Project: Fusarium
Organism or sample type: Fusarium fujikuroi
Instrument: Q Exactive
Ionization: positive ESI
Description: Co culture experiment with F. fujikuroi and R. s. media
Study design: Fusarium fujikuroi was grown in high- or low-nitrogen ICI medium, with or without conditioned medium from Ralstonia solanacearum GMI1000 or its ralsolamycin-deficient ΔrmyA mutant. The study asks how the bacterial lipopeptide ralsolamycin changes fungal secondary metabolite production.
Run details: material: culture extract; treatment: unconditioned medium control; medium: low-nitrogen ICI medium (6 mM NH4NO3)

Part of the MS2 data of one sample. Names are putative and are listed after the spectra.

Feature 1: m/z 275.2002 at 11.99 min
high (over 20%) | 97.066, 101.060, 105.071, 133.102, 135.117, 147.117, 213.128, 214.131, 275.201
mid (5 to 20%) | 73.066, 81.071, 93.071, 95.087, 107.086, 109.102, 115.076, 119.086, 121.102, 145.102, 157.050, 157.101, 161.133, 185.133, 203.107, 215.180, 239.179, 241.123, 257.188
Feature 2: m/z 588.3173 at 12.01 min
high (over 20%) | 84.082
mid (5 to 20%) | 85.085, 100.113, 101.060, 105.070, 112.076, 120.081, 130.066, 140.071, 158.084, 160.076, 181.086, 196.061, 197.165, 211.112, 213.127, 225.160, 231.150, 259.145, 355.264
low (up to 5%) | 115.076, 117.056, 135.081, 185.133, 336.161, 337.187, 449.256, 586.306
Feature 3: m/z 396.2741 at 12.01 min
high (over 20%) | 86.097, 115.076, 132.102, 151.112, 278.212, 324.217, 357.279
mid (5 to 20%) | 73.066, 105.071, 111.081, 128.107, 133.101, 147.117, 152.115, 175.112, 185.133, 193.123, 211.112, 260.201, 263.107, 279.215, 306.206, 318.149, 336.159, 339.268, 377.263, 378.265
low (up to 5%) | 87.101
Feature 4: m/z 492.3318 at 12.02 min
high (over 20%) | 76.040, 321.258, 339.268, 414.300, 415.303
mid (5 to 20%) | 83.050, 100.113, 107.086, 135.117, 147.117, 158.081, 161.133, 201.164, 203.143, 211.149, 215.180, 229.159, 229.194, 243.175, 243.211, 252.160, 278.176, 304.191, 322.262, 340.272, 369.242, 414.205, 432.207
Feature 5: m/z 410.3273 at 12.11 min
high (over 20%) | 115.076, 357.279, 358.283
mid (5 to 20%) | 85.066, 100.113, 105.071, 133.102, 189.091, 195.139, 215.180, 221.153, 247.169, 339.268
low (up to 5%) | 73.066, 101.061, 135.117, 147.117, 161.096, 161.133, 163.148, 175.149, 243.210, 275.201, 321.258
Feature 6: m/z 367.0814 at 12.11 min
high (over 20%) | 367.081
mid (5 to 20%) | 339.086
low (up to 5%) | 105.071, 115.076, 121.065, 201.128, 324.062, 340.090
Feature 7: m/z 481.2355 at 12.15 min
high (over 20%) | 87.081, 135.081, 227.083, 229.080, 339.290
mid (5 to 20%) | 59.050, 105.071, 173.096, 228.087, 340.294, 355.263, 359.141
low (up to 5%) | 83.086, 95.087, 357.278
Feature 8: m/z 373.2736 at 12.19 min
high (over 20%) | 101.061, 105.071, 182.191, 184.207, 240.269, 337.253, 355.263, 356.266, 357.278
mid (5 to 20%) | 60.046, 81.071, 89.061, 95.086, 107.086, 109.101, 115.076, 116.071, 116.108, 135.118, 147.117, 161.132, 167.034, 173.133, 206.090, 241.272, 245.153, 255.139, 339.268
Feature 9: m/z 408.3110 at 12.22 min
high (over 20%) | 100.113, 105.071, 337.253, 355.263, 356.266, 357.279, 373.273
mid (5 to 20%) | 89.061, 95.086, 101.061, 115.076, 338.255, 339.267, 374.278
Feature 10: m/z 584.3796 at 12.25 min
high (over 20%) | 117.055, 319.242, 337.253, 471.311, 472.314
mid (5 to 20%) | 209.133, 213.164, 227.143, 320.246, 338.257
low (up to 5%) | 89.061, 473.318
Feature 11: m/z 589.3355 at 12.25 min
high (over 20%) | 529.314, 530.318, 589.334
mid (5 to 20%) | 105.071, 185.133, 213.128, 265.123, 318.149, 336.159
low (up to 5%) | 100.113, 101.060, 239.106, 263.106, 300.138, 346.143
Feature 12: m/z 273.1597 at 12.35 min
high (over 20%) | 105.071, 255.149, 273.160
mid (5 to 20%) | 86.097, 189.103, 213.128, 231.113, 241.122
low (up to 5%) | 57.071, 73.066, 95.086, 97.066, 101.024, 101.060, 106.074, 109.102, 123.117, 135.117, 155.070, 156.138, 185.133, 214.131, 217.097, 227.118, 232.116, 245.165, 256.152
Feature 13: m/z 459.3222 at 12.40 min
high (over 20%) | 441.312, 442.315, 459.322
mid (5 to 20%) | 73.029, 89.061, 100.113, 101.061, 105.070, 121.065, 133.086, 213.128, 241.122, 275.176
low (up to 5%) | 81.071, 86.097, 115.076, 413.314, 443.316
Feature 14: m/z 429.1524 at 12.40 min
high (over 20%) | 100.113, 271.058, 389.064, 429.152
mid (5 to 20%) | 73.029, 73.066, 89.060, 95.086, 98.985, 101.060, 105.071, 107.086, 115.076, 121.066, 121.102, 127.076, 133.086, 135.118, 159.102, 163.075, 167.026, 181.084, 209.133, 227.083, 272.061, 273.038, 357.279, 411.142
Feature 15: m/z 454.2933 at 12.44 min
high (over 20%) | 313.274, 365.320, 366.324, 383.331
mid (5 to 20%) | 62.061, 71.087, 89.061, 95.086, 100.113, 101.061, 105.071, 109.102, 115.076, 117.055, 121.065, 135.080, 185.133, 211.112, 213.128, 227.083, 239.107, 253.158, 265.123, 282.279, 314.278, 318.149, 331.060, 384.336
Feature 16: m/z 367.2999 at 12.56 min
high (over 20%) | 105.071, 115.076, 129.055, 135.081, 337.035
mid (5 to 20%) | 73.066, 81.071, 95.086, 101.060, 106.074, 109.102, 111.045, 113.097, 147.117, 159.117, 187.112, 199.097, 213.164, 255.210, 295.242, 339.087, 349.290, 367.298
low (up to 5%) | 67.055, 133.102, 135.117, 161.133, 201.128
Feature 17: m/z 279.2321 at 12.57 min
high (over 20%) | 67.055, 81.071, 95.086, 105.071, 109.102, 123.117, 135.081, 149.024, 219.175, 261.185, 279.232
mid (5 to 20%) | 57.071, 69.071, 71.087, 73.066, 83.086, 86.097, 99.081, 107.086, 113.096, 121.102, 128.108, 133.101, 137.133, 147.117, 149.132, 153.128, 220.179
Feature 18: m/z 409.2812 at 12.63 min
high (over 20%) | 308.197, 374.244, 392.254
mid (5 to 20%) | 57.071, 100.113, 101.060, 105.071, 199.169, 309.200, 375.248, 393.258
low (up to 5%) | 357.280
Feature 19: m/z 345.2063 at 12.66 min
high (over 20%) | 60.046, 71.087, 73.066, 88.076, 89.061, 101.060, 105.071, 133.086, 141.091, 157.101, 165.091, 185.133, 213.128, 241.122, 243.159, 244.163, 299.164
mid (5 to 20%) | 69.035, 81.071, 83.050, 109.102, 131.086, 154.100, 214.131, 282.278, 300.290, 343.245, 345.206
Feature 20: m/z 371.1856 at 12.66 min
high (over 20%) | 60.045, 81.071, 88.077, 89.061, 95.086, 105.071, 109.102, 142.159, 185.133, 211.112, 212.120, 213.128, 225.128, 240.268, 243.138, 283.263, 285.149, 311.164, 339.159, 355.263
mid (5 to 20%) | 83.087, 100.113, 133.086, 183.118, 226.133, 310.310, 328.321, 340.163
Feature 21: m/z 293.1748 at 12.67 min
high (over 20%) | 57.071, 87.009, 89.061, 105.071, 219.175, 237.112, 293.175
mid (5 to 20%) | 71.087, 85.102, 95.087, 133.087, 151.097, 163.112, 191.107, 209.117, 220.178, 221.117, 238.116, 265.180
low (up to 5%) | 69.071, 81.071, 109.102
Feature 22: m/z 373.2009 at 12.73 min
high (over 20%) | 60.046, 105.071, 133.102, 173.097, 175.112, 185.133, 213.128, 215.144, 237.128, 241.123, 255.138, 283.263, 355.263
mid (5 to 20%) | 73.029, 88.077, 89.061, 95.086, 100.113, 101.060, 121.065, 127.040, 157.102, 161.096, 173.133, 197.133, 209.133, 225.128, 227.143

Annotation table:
1 (275.2002): Ion formula C18H27O2+; adduct and structure open. (p = 0.99).
Assigned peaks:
  275.201: C18H27O2+ precursor
  239.179: C18H23+ (loss of 2 H2O)
  215.180: C16H23+ (loss of C2H4O2)
  213.128: C15H17O+ (loss of C3H10O)
  203.107: C13H15O2+ (loss of C5H12)
  185.133: C14H17+ (loss of C4H10O2)
  161.133: C12H17+ (loss of C6H10O2)
  157.101: C12H13+ (loss of C6H14O2)
  147.117: C11H15+ (loss of C7H12O2)
  145.102: C11H13+ (loss of C7H14O2)
  135.117: C10H15+ (loss of C8H12O2)
  133.102: C10H13+ (loss of C8H14O2)
  121.102: C9H13+ (loss of C9H14O2)
  119.086: C9H11+ (loss of C9H16O2)
  115.076: C6H11O2+ (loss of C12H16)
  109.102: C8H13+ (loss of C10H14O2)
  107.086: C8H11+ (loss of C10H16O2)
  105.071: C8H9+ (loss of C10H18O2)
  101.060: C5H9O2+ (loss of C13H18)
  97.066: C6H9O+ (loss of C12H18O)
  95.087: C7H11+ (loss of C11H16O2)
  93.071: C7H9+ (loss of C11H18O2)
  81.071: C6H9+ (loss of C12H18O2)
  73.066: C4H9O+
2 (588.3173): Likely formula C33H41N5O5 ([M+H]+, ion C33H42N5O5+). (p = 0.91).
Assigned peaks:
  449.256: C26H33N4O3+ (loss of C7H9NO2)
  355.264: C24H35O2+
  337.187: C16H25N4O4+
  336.161: C21H22NO3+
  259.145: C15H19N2O2+
  231.150: C14H19N2O+
  225.160: C12H21N2O2+
  213.127: C15H17O+
  211.112: C15H15O+
  197.165: C11H21N2O+
  196.061: C9H10NO4+
  185.133: C14H17+
  181.086: C10H13O3+
  160.076: C10H10NO+
  140.071: C7H10NO2+
  135.081: C9H11O+
  130.066: C9H8N+
  120.081: C8H10N+
  117.056: C5H9O3+
  115.076: C6H11O2+
  112.076: C6H10NO+
  105.070: C8H9+
  101.060: C5H9O2+
  100.113: C6H14N+
  84.082: C5H10N+
3 (396.2741): Likely formula C22H37NO5 ([M+H]+, ion C22H38NO5+). (p = 0.89).
Assigned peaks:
  324.217: C18H30NO4+ (loss of C4H8O)
  306.206: C18H28NO3+ (loss of C4H10O2)
  278.212: C17H28NO2+ (loss of C5H10O3)
  260.201: C17H26NO+ (loss of C5H12O4)
  211.112: C15H15O+ (loss of C7H23NO4)
  193.123: C12H17O2+
  185.133: C14H17+
  175.112: C12H15O+
  151.112: C10H15O+
  147.117: C11H15+
  133.101: C10H13+
  132.102: C6H14NO2+
  128.107: C7H14NO+
  115.076: C6H11O2+
  111.081: C7H11O+
  105.071: C8H9+
  86.097: C5H12N+
  73.066: C4H9O+
4 (492.3318): Likely formula C28H45NO6 ([M+H]+, ion C28H46NO6+). Class: Steroids and steroid derivatives.
Assigned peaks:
  414.300: C26H40NO3+ (loss of C2H6O3)
  339.268: C24H35O+ (loss of C4H11NO5)
  304.191: C18H26NO3+ (loss of C10H20O3)
  278.176: C16H24NO3+
  252.160: C14H22NO3+
  243.211: C18H27+
  243.175: C17H23O+
  229.159: C16H21O+
  215.180: C16H23+
  211.149: C16H19+
  203.143: C14H19O+
  201.164: C15H21+
  161.133: C12H17+
  158.081: C7H12NO3+
  147.117: C11H15+
  135.117: C10H15+
  107.086: C8H11+
  100.113: C6H14N+
  83.050: C5H7O+
  76.040: C2H6NO2+
5 (410.3273): Ion formula C24H44NO4+; adduct and structure open. Class: Steroids and steroid derivatives.
Assigned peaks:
  357.279: C24H37O2+ (loss of 2 H2O + NH3)
  339.268: C24H35O+ (loss of H9NO3)
  321.258: C24H33+ (loss of H11NO4)
  221.153: C14H21O2+ (loss of C10H23NO2)
  215.180: C16H23+ (loss of C8H21NO4)
  195.139: C12H19O2+
  189.091: C12H13O2+
  175.149: C13H19+
  163.148: C12H19+
  161.133: C12H17+
  161.096: C11H13O+
  147.117: C11H15+
  135.117: C10H15+
  133.102: C10H13+
  115.076: C6H11O2+
  105.071: C8H9+
  101.061: C5H9O2+
  85.066: C5H9O+
  73.066: C4H9O+
6 (367.0814): Tentative composition C20H15O7+. (p = 0.69).
Assigned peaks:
  367.081: C20H15O7+ precursor
  339.086: C19H15O6+ (loss of CO)
  121.065: C8H9O+
  105.071: C8H9+
7 (481.2355): Likely formula C26H37ClO6 ([M+H]+, ion C26H38ClO6+). (p = 0.95).
Assigned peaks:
  355.263: C24H35O2+ (loss of C2H3ClO4)
  227.083: C12H16ClO2+
  173.096: C12H13O+
  135.081: C9H11O+
  105.071: C8H9+
  95.087: C7H11+
  87.081: C5H11O+
  83.086: C6H11+
  59.050: C3H7O+
8 (373.2736): Ion formula C24H37O3+; adduct and structure open. Class: Steroids and steroid derivatives. (p = 1.00).
Assigned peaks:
  355.263: C24H35O2+ (loss of H2O)
  337.253: C24H33O+ (loss of 2 H2O)
  173.133: C13H17+
  161.132: C12H17+
  147.117: C11H15+
  135.118: C10H15+
  115.076: C6H11O2+
  109.101: C8H13+
  107.086: C8H11+
  105.071: C8H9+
  101.061: C5H9O2+
  95.086: C7H11+
  81.071: C6H9+
9 (408.3110): Ion formula C24H42NO4+; adduct and structure open.
Assigned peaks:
  373.273: C24H37O3+ (loss of H2O + NH3)
  355.263: C24H35O2+ (loss of 2 H2O + NH3)
  337.253: C24H33O+ (loss of H9NO3)
  115.076: C6H11O2+
  105.071: C8H9+
  101.061: C5H9O2+
  95.086: C7H11+
10 (584.3796): Likely formula C31H50O9 ([M+NH4]+, ion C31H54NO9+). Class: Steroids and steroid derivatives. (p = 0.94).
Assigned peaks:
  471.311: C29H43O5+ (loss of C2H11NO4)
  319.242: C24H31+
  227.143: C16H19O+
  213.164: C16H21+
  209.133: C16H17+
  117.055: C5H9O3+
11 (589.3355): Likely formula C31H50O9 ([M+Na]+, ion C31H50NaO9+). Class: Steroids and steroid derivatives.
Assigned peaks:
  589.334: C31H50NaO9+ precursor
  529.314: C29H46NaO7+ (loss of C2H4O2)
  265.123: C18H17O2+
  263.106: C18H15O2+
  239.106: C14H16NaO2+
  213.128: C15H17O+
  185.133: C14H17+
  105.071: C8H9+
  101.060: C5H9O2+
12 (273.1597): Likely formula C16H20N2O2 ([M+H]+, ion C16H21N2O2+).
Assigned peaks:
  273.160: C16H21N2O2+ precursor
  255.149: C16H19N2O+ (loss of H2O)
  245.165: C15H21N2O+ (loss of CO)
  231.113: C13H15N2O2+ (loss of C3H6)
  227.118: C14H15N2O+ (loss of C2H6O)
  217.097: C12H13N2O2+ (loss of C4H8)
  213.128: C15H17O+ (loss of CH4N2O)
  189.103: C11H13N2O+ (loss of C5H8O)
  185.133: C14H17+ (loss of C2H4N2O2)
  135.117: C10H15+ (loss of C6H6N2O2)
  123.117: C9H15+ (loss of C7H6N2O2)
  109.102: C8H13+ (loss of C8H8N2O2)
  105.071: C8H9+ (loss of C8H12N2O2)
  101.060: C5H9O2+ (loss of C11H12N2)
  97.066: C6H9O+ (loss of C10H12N2O)
  95.086: C7H11+ (loss of C9H10N2O2)
  86.097: C5H12N+ (loss of C11H9NO2)
  73.066: C4H9O+
  57.071: C4H9+
13 (459.3222): C27H43N2O4+ fits the precursor and fragments; [M+H]+ of C27H42N2O4. Structure not assigned.
Assigned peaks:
  459.322: C27H43N2O4+ precursor
  441.312: C27H41N2O3+ (loss of H2O)
  275.176: C16H23N2O2+ (loss of C11H20O2)
  241.122: C16H17O2+
  213.128: C15H17O+
  121.065: C8H9O+
  115.076: C6H11O2+
  105.070: C8H9+
  101.061: C5H9O2+
  100.113: C6H14N+
  86.097: C5H12N+
  81.071: C6H9+
  73.029: C3H5O2+
14 (429.1524): Likely formula C21H26O8 ([M+Na]+, ion C21H26NaO8+). (p = 0.94).
Assigned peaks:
  429.152: C21H26NaO8+ precursor
  411.142: C21H24NaO7+ (loss of H2O)
  273.038: C12H10NaO6+ (loss of C9H16O2)
  271.058: C13H12NaO5+ (loss of C8H14O3)
  209.133: C16H17+
  181.084: C8H14NaO3+
  159.102: C8H15O3+
  135.118: C10H15+
  133.086: C6H13O3+
  127.076: C7H11O2+
  121.102: C9H13+
  121.066: C8H9O+
  115.076: C6H11O2+
  107.086: C8H11+
  105.071: C8H9+
  101.060: C5H9O2+
  95.086: C7H11+
  89.060: C4H9O2+
  73.066: C4H9O+
  73.029: C3H5O2+
15 (454.2933): Level 3: LPE 16:0 | C21H44NO7P | [M+H]+. The spectrum gives chain length, not branching or attachment site.
Assigned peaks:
  313.274: C19H37O3+ (loss of C2H8NO4P)
  282.279: C18H36NO+ (loss of C3H9O6P)
  253.158: C11H26O4P+
  227.083: C11H16O3P+
  213.128: C15H17O+
  211.112: C15H15O+
  185.133: C14H17+
  135.080: C9H11O+
  121.065: C8H9O+
  117.055: C5H9O3+
  115.076: C6H11O2+
  109.102: C8H13+
  105.071: C8H9+
  101.061: C5H9O2+
  100.113: C6H14N+
  95.086: C7H11+
  89.061: C4H9O2+
  71.087: C5H11+
  62.061: C2H8NO+
16 (367.2999): Ion formula C26H39O+; adduct and structure open. Another ion of the same compound would help confirm this. (p = 0.95).
Assigned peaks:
  367.298: C26H39O+ precursor
  349.290: C26H37+ (loss of H2O)
  295.242: C22H31+ (loss of C4H8O)
  213.164: C16H21+ (loss of C10H18O)
  201.128: C14H17O+ (loss of C12H22)
  187.112: C13H15O+ (loss of C13H24)
  161.133: C12H17+
  159.117: C12H15+
  147.117: C11H15+
  135.117: C10H15+
  135.081: C9H11O+
  133.102: C10H13+
  113.097: C7H13O+
  109.102: C8H13+
  105.071: C8H9+
  95.086: C7H11+
  81.071: C6H9+
  73.066: C4H9O+
  67.055: C5H7+
17 (279.2321): The ion is best explained as C18H31O2+.
Assigned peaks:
  279.232: C18H31O2+ precursor
  219.175: C15H23O+ (loss of C3H8O)
  153.128: C10H17O+ (loss of C8H14O)
  149.132: C11H17+ (loss of C7H14O2)
  147.117: C11H15+ (loss of C7H16O2)
  137.133: C10H17+ (loss of C8H14O2)
  135.081: C9H11O+ (loss of C9H20O)
  133.101: C10H13+ (loss of C8H18O2)
  123.117: C9H15+ (loss of C9H16O2)
  121.102: C9H13+ (loss of C9H18O2)
  113.096: C7H13O+ (loss of C11H18O)
  109.102: C8H13+ (loss of C10H18O2)
  107.086: C8H11+ (loss of C10H20O2)
  105.071: C8H9+ (loss of C10H22O2)
  99.081: C6H11O+ (loss of C12H20O)
  95.086: C7H11+ (loss of C11H20O2)
  83.086: C6H11+ (loss of C12H20O2)
  81.071: C6H9+ (loss of C12H22O2)
  73.066: C4H9O+
  71.087: C5H11+
  69.071: C5H9+
  67.055: C5H7+
18 (409.2812): Best formula C21H36N4O4 as [M+H]+; not identified further.
Assigned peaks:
  392.254: C21H34N3O4+ (loss of NH3)
  374.244: C21H32N3O3+ (loss of H2O + NH3)
  308.197: C16H26N3O3+ (loss of C5H11NO)
  199.169: C12H23O2+
  105.071: C8H9+
  101.060: C5H9O2+
  100.113: C6H14N+
19 (345.2063): Ion formula C21H29O4+; adduct and structure open. (p = 0.92).
Assigned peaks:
  345.206: C21H29O4+ precursor
  299.164: C19H23O3+ (loss of C2H6O)
  243.159: C13H23O4+ (loss of C8H6)
  241.122: C16H17O2+ (loss of C5H12O2)
  213.128: C15H17O+ (loss of C6H12O3)
  185.133: C14H17+ (loss of C7H12O4)
  165.091: C10H13O2+ (loss of C11H16O2)
  157.101: C12H13+ (loss of C9H16O4)
  141.091: C8H13O2+
  131.086: C10H11+
  109.102: C8H13+
  105.071: C8H9+
  101.060: C5H9O2+
  83.050: C5H7O+
  81.071: C6H9+
  73.066: C4H9O+
  71.087: C5H11+
  69.035: C4H5O+
20 (371.1856): Likely formula C22H26O5 ([M+H]+, ion C22H27O5+). (p = 0.93).
Assigned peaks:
  339.159: C21H23O4+ (loss of CH4O)
  311.164: C20H23O3+ (loss of C2H4O2)
  285.149: C18H21O3+ (loss of C4H6O2)
  243.138: C16H19O2+ (loss of C6H8O3)
  225.128: C16H17O+ (loss of C6H10O4)
  213.128: C15H17O+ (loss of C7H10O4)
  212.120: C15H16O+•
  211.112: C15H15O+ (loss of C7H12O4)
  185.133: C14H17+ (loss of C8H10O5)
  183.118: C14H15+ (loss of C8H12O5)
  109.102: C8H13+
  105.071: C8H9+
  95.086: C7H11+
  83.087: C6H11+
  81.071: C6H9+
21 (293.1748): Likely formula C17H24O4 ([M+H]+, ion C17H25O4+).
Assigned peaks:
  293.175: C17H25O4+ precursor
  265.180: C16H25O3+ (loss of CO)
  237.112: C13H17O4+ (loss of C4H8)
  221.117: C13H17O3+ (loss of C4H8O)
  219.175: C15H23O+ (loss of C2H2O3)
  209.117: C12H17O3+ (loss of C5H8O)
  191.107: C12H15O2+ (loss of C5H10O2)
  163.112: C11H15O+ (loss of C6H10O3)
  151.097: C6H15O4+ (loss of C11H10)
  109.102: C8H13+ (loss of C9H12O4)
  105.071: C8H9+ (loss of C9H16O4)
  95.087: C7H11+ (loss of C10H14O4)
  87.009: C3H3O3+
  85.102: C6H13+
  81.071: C6H9+
  71.087: C5H11+
  69.071: C5H9+
  57.071: C4H9+
22 (373.2009): Likely formula C22H28O5 ([M+H]+, ion C22H29O5+).
Assigned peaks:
  255.138: C17H19O2+ (loss of C5H10O3)
  241.123: C16H17O2+ (loss of C6H12O3)
  237.128: C17H17O+ (loss of C5H12O4)
  227.143: C16H19O+ (loss of C6H10O4)
  225.128: C16H17O+ (loss of C6H12O4)
  215.144: C15H19O+ (loss of C7H10O4)
  213.128: C15H17O+ (loss of C7H12O4)
  209.133: C16H17+ (loss of C6H12O5)
  197.133: C15H17+ (loss of C7H12O5)
  185.133: C14H17+ (loss of C8H12O5)
  175.112: C12H15O+ (loss of C10H14O4)
  173.133: C13H17+
  173.097: C12H13O+
  161.096: C11H13O+
  157.102: C12H13+
  133.102: C10H13+
  127.040: C6H7O3+
  121.065: C8H9O+
  105.071: C8H9+
  101.060: C5H9O2+
  95.086: C7H11+
  73.029: C3H5O2+
Candidates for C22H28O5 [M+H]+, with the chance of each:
  Pyrethrin II, C=CC=CCC1=C(C)C(OC(=O)C2C(C=C(C)C(=O)OC)C2(C)C)CC1=O, p=38%
  something else, p=62%
